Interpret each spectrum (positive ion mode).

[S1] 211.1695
69.070  13 <C5H9+>, 81.070  16 <C6H9+>, 95.086  32 <C7H11+>, 107.086  21 <C8H11+>, 109.101  100 <C8H13+>, 119.086  27, 121.101  13 <C9H13+>, 123.081  14 <C8H11O+>, 133.101  22 <C10H13+>, 135.117  88 <C10H15+>, 137.096  17 <C9H13O+>, 151.148  12 <C11H19+>, 175.148  26 <C13H19+>, 193.159  21 <C13H21O+>
What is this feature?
Composition C13H23O2+; not identified further. Retention 3.0 min.

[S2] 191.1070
105.070  32 <C8H9+>, 109.065  100 <C7H9O+>, 119.086  17 <C9H11+>, 128.019  40, 131.086  9 <C10H11+>, 133.065  16 <C9H9O+>, 133.101  19 <C10H13+>, 145.101  87 <C11H13+>, 147.117  16 <C11H15+>, 161.060  14 <C10H9O2+>, 163.112  9 <C11H15O+>, 173.096  9 <C12H13O+>, 173.133  10, 191.107  78 <C12H15O2+ (precursor)>
Best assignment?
Composition C12H15O2+; not identified further. May be an in-source fragment. Retention 3.3 min.

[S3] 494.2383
107.049  100 <C7H7O+>, 108.053  8, 121.065  2 <C8H9O+>, 133.065  67 <C9H9O+>, 134.068  6, 149.060  7 <C9H9O2+>, 165.091  3 <C10H13O2+>, 177.091  10 <C11H13O2+>, 191.107  12 <C12H15O2+>, 279.138  3, 297.148  16 <C19H21O3+>, 298.152  3, 315.159  3 <C19H23O4+>
What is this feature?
Putatively 1,7-bis(4-hydroxyphenyl)-5-[(2R,3R,4S,5S,6R)-3,4,5-trihydroxy-6-(hydroxymethyl)oxan-2-yl]oxyheptan-3-one (C25H32O9, [M+NH4]+): c1cc(CCC(CC(=O)CCc2ccc(O)cc2)OC2OC(CO)C(O)C(O)C2O)ccc1O A positional isomer or stereoisomer could give the same spectrum. Retention 3.1 min.

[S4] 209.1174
55.018  7 <C3H3O+>, 93.070  8 <C7H9+>, 99.044  11 <C5H7O2+>, 105.034  50 <C7H5O+>, 105.070  8 <C8H9+>, 109.065  28 <C7H9O+>, 119.086  7 <C9H11+>, 123.081  8 <C8H11O+>, 145.101  29 <C11H13+>, 149.060  100 <C9H9O2+>, 153.091  9 <C9H13O2+>, 163.112  27 <C11H15O+>, 177.055  8, 191.107  39 <C12H15O2+>
What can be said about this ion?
Composition C12H17O3+; not identified further. Retention 3.3 min.

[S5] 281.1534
71.049  9 <C4H7O+>, 99.044  27 <C5H7O2+>, 107.049  100 <C7H7O+>, 121.065  10 <C8H9O+>, 123.081  8 <C8H11O+>, 125.060  9 <C7H9O2+>, 133.065  60 <C9H9O+>, 137.096  8 <C9H13O+>, 147.081  33 <C10H11O+>, 161.096  16 <C11H13O+>, 165.091  10 <C10H13O2+>, 187.112  37 <C13H15O+>, 235.060  8, 281.154  8 <C19H21O2+ (precursor)>
Best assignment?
Composition C19H21O2+; not identified further. Retention 3.1 min.

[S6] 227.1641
71.049  30 <C4H7O+>, 83.049  51 <C5H7O+>, 90.977  65, 95.086  33 <C7H11+>, 99.044  71 <C5H7O2+>, 99.080  38 <C6H11O+>, 109.101  60 <C8H13+>, 123.081  41 <C8H11O+>, 127.076  100 <C7H11O2+>, 133.101  34 <C10H13+>, 149.060  98, 151.112  32 <C10H15O+>, 205.065  54, 223.075  73
What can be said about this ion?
Ion C13H23O3+, likely [M+H]+ of C13H22O3; structure open. Retention 3.3 min.

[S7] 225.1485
71.049  14 <C4H7O+>, 95.086  5 <C7H11+>, 99.044  22 <C5H7O2+>, 107.086  6 <C8H11+>, 109.101  5 <C8H13+>, 127.076  5 <C7H11O2+>, 137.096  28 <C9H13O+>, 147.117  6 <C11H15+>, 149.096  18 <C10H13O+>, 165.127  7 <C11H17O+>, 189.128  14 <C13H17O+>, 207.138  100 <C13H19O2+>, 208.142  15, 225.148  6 <C13H21O3+ (precursor)>
What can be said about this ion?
Composition C13H21O3+; not identified further. Retention 3.0 min.

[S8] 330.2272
93.070  19 <C7H9+>, 95.049  28 <C6H7O+>, 95.086  27 <C7H11+>, 107.086  36 <C8H11+>, 109.101  20 <C8H13+>, 125.060  20 <C7H9O2+>, 125.096  29 <C8H13O+>, 137.060  22 <C8H9O2+>, 149.060  33 <C9H9O2+>, 149.133  41 <C11H17+>, 151.075  38 <C9H11O2+>, 167.143  100 <C11H19O+>, 213.112  23 <C11H17O4+>, 295.190  28 <C17H27O4+>
Which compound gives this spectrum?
Composition C17H32NO5+; not identified further. Retention 3.3 min.

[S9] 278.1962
71.049  31 <C4H7O+>, 73.065  34 <C4H9O+>, 93.070  25 <C7H9+>, 99.080  22 <C6H11O+>, 107.086  14 <C8H11+>, 125.096  19 <C8H13O+>, 137.133  17 <C10H17+>, 143.107  15 <C8H15O2+>, 147.117  14 <C11H15+>, 165.128  25 <C11H17O+>, 183.138  100 <C11H19O2+>, 227.128  17, 243.159  46 <C13H23O4+>, 245.138  14
Annotation?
Ion C13H28NO5+, likely [M+NH4]+ of C13H24O5; structure open. Retention 3.0 min.

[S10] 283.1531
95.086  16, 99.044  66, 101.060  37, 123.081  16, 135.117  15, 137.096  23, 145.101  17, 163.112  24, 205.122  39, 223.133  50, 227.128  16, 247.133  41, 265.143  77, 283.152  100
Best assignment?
No confident match or formula. Retention 3.2 min.

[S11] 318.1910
95.086  13 <C7H11+>, 107.049  31 <C7H7O+>, 107.086  11 <C8H11+>, 121.101  9 <C9H13+>, 135.117  27 <C10H15+>, 145.101  14 <C11H13+>, 163.112  48 <C11H15O+>, 169.086  9 <C9H13O3+>, 181.123  11 <C11H17O2+>, 209.117  11 <C12H17O3+>, 227.128  100 <C12H19O4+>, 228.131  15, 283.154  70 <C15H23O5+>, 284.158  13
Annotation?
Ion C15H28NO6+, likely [M+NH4]+ of C15H24O6; structure open. Retention 3.3 min.

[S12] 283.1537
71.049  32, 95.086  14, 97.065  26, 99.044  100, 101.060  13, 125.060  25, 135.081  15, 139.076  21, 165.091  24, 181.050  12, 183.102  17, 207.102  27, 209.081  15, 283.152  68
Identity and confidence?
No annotation. Retention 3.0 min.

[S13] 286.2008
83.049  64 <C5H7O+>, 95.085  29 <C7H11+>, 99.044  100 <C5H7O2+>, 109.065  26 <C7H9O+>, 123.081  32 <C8H11O+>, 125.060  31 <C7H9O2+>, 141.091  26 <C8H13O2+>, 209.117  25 <C12H17O3+>, 233.117  31, 251.128  55, 251.164  26 <C15H23O3+>, 253.143  25, 269.138  41, 271.117  33
Identity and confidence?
Ion C15H28NO4+, likely [M+NH4]+ of C15H24O4; structure open. Retention 3.2 min.

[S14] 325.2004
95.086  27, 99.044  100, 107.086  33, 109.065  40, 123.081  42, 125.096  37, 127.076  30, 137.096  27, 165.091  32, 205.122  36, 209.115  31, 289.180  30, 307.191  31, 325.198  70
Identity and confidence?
Not annotated. Retention 3.3 min.

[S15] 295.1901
93.070  48 <C7H9+>, 95.086  100 <C7H11+>, 99.044  77 <C5H7O2+>, 107.086  78 <C8H11+>, 109.065  67 <C7H9O+>, 111.081  51 <C7H11O+>, 119.086  53 <C9H11+>, 123.081  59 <C8H11O+>, 125.060  54 <C7H9O2+>, 125.096  68 <C8H13O+>, 135.081  78 <C9H11O+>, 137.096  69 <C9H13O+>, 153.091  72 <C9H13O2+>, 159.117  80 <C12H15+>
Which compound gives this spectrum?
Composition C17H27O4+; not identified further. Retention 3.0 min.

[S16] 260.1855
81.070  41 <C6H9+>, 83.086  17 <C6H11+>, 93.070  20 <C7H9+>, 111.080  21 <C7H11O+>, 121.101  19 <C9H13+>, 123.117  83 <C9H15+>, 133.101  35 <C10H13+>, 187.133  41 <C10H19O3+>, 191.107  17, 207.138  42 <C13H19O2+>, 225.112  19, 225.148  100 <C13H21O3+>, 227.128  25, 243.159  42 <C13H23O4+>
Best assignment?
Composition C13H26NO4+; not identified further. Retention 3.2 min.

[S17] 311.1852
95.086  28 <C7H11+>, 99.044  35 <C5H7O2+>, 107.086  31 <C8H11+>, 109.065  29 <C7H9O+>, 109.101  25 <C8H13+>, 121.101  29 <C9H13+>, 123.081  30 <C8H11O+>, 125.060  58 <C7H9O2+>, 125.096  36 <C8H13O+>, 153.091  22 <C9H13O2+>, 163.112  31 <C11H15O+>, 209.117  100 <C12H17O3+>, 293.174  30 <C17H25O4+>, 311.184  32 <C17H27O5+ (precursor)>
What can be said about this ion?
Ion formula probably C17H27O5+. This ion alone may not settle the call. Retention 3.1 min.

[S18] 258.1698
86.060  57 <C4H8NO+>, 93.070  10 <C7H9+>, 95.086  44 <C7H11+>, 99.044  9 <C5H7O2+>, 104.071  39 <C4H10NO2+>, 109.101  25 <C8H13+>, 119.086  20 <C9H11+>, 137.096  30 <C9H13O+>, 155.107  100 <C9H15O2+>, 156.110  10, 207.138  11, 225.148  21, 240.159  9 <C13H22NO3+>, 258.170  10 <C13H24NO4+ (precursor)>
What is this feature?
Ion C13H24NO4+, likely [M+H]+ of C13H23NO4; structure open. Retention 3.3 min.

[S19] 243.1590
71.049  24 <C4H7O+>, 81.070  29 <C6H9+>, 93.070  33 <C7H9+>, 95.086  26 <C7H11+>, 97.065  29 <C6H9O+>, 99.080  25 <C6H11O+>, 121.101  100 <C9H13+>, 135.117  29 <C10H15+>, 139.112  44 <C9H15O+>, 163.112  69 <C11H15O+>, 167.107  44 <C10H15O2+>, 183.138  30 <C11H19O2+>, 209.118  23 <C12H17O3+>, 227.128  68 <C12H19O4+>
What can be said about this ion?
Ion C13H23O4+, likely [M+H]+ of C13H22O4; structure open. Retention 3.1 min.

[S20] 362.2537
59.050  100 <C3H7O+>, 81.070  35 <C6H9+>, 93.070  42 <C7H9+>, 95.049  66 <C6H7O+>, 97.065  36 <C6H9O+>, 99.044  54 <C5H7O2+>, 107.086  89 <C8H11+>, 109.065  45 <C7H9O+>, 123.080  32 <C8H11O+>, 125.096  96 <C8H13O+>, 127.076  35 <C7H11O2+>, 143.107  48 <C8H15O2+>, 291.195  51 <C18H27O3+>, 309.206  51 <C18H29O4+>
Which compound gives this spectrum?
Ion C18H36NO6+, likely [M+NH4]+ of C18H32O6; structure open. Retention 3.2 min.
Ranked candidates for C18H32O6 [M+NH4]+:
0.06 delta14-10-PhytoF, CCC(O)C=CC1OC(C(O)CCCCCCCC(=O)O)CC1O
0.05 delta14-9-PhytoF, CCC(O)C=CC(O)C1CC(O)C(CCCCCCCC(=O)O)O1
0.04 FA 18:2+4O, CCC(O)C1CC(O)C(C=CC(O)CCCCCCCC(=O)O)O1
0.85 none of these

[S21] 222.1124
55.018  19 <C3H3O+>, 87.044  14 <C4H7O2+>, 99.044  18 <C5H7O2+>, 108.081  9 <C7H10N+>, 123.081  9 <C8H11O+>, 136.076  7 <C8H10NO+>, 150.091  33 <C9H12NO+>, 163.112  7 <C11H15O+>, 176.107  90 <C11H14NO+>, 177.110  9, 194.118  13 <C11H16NO2+>, 204.102  12 <C12H14NO2+>, 205.122  17, 222.112  100 <C12H16NO3+ (precursor)>
What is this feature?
Ion C12H16NO3+, likely [M+H]+ of C12H15NO3; structure open. Retention 3.3 min.

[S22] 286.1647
95.086  11 <C7H11+>, 101.060  19 <C5H9O2+>, 125.060  100 <C7H9O2+>, 127.076  33 <C7H11O2+>, 139.076  12 <C8H11O2+>, 163.112  12 <C11H15O+>, 181.123  11 <C11H17O2+>, 184.170  33 <C11H22NO+>, 209.117  61 <C12H17O3+>, 233.117  14 <C14H17O3+>, 251.128  82 <C14H19O4+>, 252.131  13, 269.138  81 <C14H21O5+>, 270.142  11
Identity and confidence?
Composition C14H24NO5+; not identified further. Retention 3.1 min.

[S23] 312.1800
71.049  43 <C4H7O+>, 81.070  35 <C6H9+>, 85.065  36 <C5H9O+>, 99.044  72 <C5H7O2+>, 99.080  44 <C6H11O+>, 107.086  58 <C8H11+>, 109.065  40 <C7H9O+>, 123.081  55 <C8H11O+>, 125.060  40 <C7H9O2+>, 125.096  100 <C8H13O+>, 127.112  46 <C8H15O+>, 137.096  37 <C9H13O+>, 155.107  38 <C9H15O2+>, 279.159  50
Best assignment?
Precursor ion composition C16H26NO5+; no structure assigned. Retention 3.3 min.

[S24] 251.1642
85.065  38 <C5H9O+>, 93.070  75 <C7H9+>, 99.044  50 <C5H7O2+>, 107.086  37 <C8H11+>, 111.081  49 <C7H11O+>, 123.081  56 <C8H11O+>, 125.096  56 <C8H13O+>, 133.101  100 <C10H13+>, 151.112  70 <C10H15O+>, 169.122  97 <C10H17O2+>, 175.112  36 <C12H15O+>, 215.128  39, 233.154  37 <C15H21O2+>, 251.164  75 <C15H23O3+ (precursor)>
Which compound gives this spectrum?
Composition C15H23O3+; not identified further. Retention 3.0 min.

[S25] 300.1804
74.097  11, 85.028  11 <C4H5O2+>, 99.044  51 <C5H7O2+>, 101.060  27 <C5H9O2+>, 137.096  20 <C9H13O+>, 155.107  17 <C9H15O2+>, 163.112  11 <C11H15O+>, 205.123  33 <C13H17O2+>, 223.133  62 <C13H19O3+>, 224.136  11, 247.133  37 <C15H19O3+>, 265.143  100 <C15H21O4+>, 266.147  18, 283.154  56 <C15H23O5+>
What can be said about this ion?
Composition C15H26NO5+; not identified further. Retention 3.2 min.

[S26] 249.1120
93.070  13 <C7H9+>, 99.044  16 <C5H7O2+>, 109.065  18 <C7H9O+>, 113.060  15 <C6H9O2+>, 123.081  16 <C8H11O+>, 127.076  16 <C7H11O2+>, 131.086  19 <C10H11+>, 133.101  14 <C10H13+>, 159.081  21 <C11H11O+>, 187.076  16 <C12H11O2+>, 189.128  18, 191.107  16 <C12H15O2+>, 231.101  15 <C14H15O3+>, 249.112  100 <C14H17O4+ (precursor)>
Which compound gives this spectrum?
Composition C14H17O4+; not identified further. Retention 3.0 min.

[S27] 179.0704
55.018  23 <C3H3O+>, 71.049  5, 91.054  9 <C7H7+ benzyl/tropylium>, 99.044  29, 105.070  16 <C8H9+>, 119.049  30 <C8H7O+>, 121.101  5, 123.044  16 <C7H7O2+>, 133.065  23 <C9H9O+>, 147.044  100 <C9H7O2+ coumaroyl acylium>, 148.047  11, 161.060  59 <C10H9O2+>, 162.063  7, 179.070  56 <C10H11O3+ (precursor)>
What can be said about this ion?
[M+H]+, C10H10O3, COc1cc(C=CC=O)ccc1O, Coniferyl aldehyde [level 2]. Retention 3.0 min.

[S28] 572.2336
153.055  5 <C8H9O3+>, 155.071  5 <C8H11O3+>, 161.060  3, 181.050  100 <C9H9O4+>, 182.053  7, 185.081  17 <C9H13O4+>, 191.071  4, 193.087  2, 199.061  11 <C9H11O5+>, 325.092  5 <C15H17O8+>, 343.104  2
Which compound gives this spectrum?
Ion C26H38NO13+, likely [M+NH4]+ of C26H34O13; structure open. Retention 3.1 min.
Ranked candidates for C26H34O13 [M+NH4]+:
0.08 COc1cc(C(=O)OCC2OC(Oc3c(OC)cc(CCCO)cc3OC)C(O)C(O)C2O)cc(OC)c1O (in silico)
0.03 COc1cc(C(=O)OCC2OC(Oc3c(OC)cc(CC(C)O)cc3OC)C(O)C(O)C2O)cc(OC)c1O (in silico)
0.89 none of these

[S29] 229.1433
57.034  11 <C3H5O+>, 67.055  55 <C5H7+>, 71.049  8 <C4H7O+>, 81.070  12 <C6H9+>, 99.044  11 <C5H7O2+>, 109.101  100 <C8H13+>, 110.105  9, 111.081  9 <C7H11O+>, 119.086  12 <C9H11+>, 137.096  8 <C9H13O+>, 153.091  13 <C9H13O2+>, 155.107  16 <C9H15O2+>, 173.117  21 <C9H17O3+>, 229.143  31 <C12H21O4+ (precursor)>
Which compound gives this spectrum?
Ion C12H21O4+, likely [M+H]+ of C12H20O4; structure open. Retention 3.1 min.

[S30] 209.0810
55.018  88 <C3H3O+>, 93.070  21 <C7H9+>, 103.054  25 <C8H7+>, 106.041  26, 121.065  59 <C8H9O+>, 125.060  19, 131.049  17 <C9H7O+>, 145.029  40 <C9H5O2+>, 149.060  84 <C9H9O2+>, 153.055  19 <C8H9O3+>, 177.055  100 <C10H9O3+>, 181.086  16, 191.070  49 <C11H11O3+>, 209.081  66 <C11H13O4+ (precursor)>
Identity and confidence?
C11H12O4, [M+H]+: Sinapaldehyde or an isomer (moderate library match). c1c(C=CC=O)cc(OC)c(O)c1OC. Retention 3.0 min.

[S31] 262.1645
67.055  8 <C5H7+>, 109.101  13 <C8H13+>, 111.044  31 <C6H7O2+>, 123.117  10 <C9H15+>, 145.101  8 <C11H13+>, 153.127  12 <C10H17O+>, 163.112  36 <C11H15O+>, 173.096  9 <C12H13O+>, 181.122  49 <C11H17O2+>, 191.107  66 <C12H15O2+>, 192.110  11, 209.117  33 <C12H17O3+>, 227.128  100 <C12H19O4+>, 228.131  14
Identity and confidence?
Ion C12H24NO5+, likely [M+NH4]+ of C12H20O5; structure open. Retention 3.2 min.
Ranked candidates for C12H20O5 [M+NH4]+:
0.30 4-Oxododecanedioic acid, O=C(O)CCCCCCCC(=O)CCC(=O)O
0.04 6-Oxododecanedioic acid, O=C(O)CCCCCC(=O)CCCCC(=O)O
0.66 none of these

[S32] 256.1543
95.086  100 <C7H11+>, 101.060  52 <C5H9O2+>, 121.101  54 <C9H13+>, 129.055  44 <C6H9O3+>, 133.101  30 <C10H13+>, 141.091  59 <C8H13O2+>, 149.060  83, 163.112  34 <C11H15O+>, 179.107  45 <C11H15O2+>, 181.122  56 <C11H17O2+>, 183.102  39 <C10H15O3+>, 221.117  64 <C13H17O3+>, 239.128  31 <C13H19O4+>, 241.143  62
Annotation?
Ion formula probably C13H22NO4+. Retention 3.2 min.

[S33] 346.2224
99.044  83 <C5H7O2+>, 107.086  66 <C8H11+>, 123.081  43 <C8H11O+>, 125.060  45 <C7H9O2+>, 125.096  65 <C8H13O+>, 141.091  39 <C8H13O2+>, 143.107  47 <C8H15O2+>, 153.091  74 <C9H13O2+>, 167.070  38 <C9H11O3+>, 209.118  58, 211.133  45 <C12H19O3+>, 283.154  43 <C15H23O5+>, 293.175  100 <C17H25O4+>, 311.185  54 <C17H27O5+>
What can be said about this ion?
Composition C17H32NO6+; not identified further. Retention 3.0 min.

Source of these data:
Organism: Homo sapiens
Instrument: Q Exactive
Preparation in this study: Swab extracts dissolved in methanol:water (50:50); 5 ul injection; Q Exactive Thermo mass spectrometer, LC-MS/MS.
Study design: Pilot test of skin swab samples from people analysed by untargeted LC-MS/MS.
Method: Q Exactive, LC-MS/MS
Material: skin swab
Extract: methanol:water (50:50)
Dataset: CMI Loreal pilot swab samples test
Tags: skin
MassIVE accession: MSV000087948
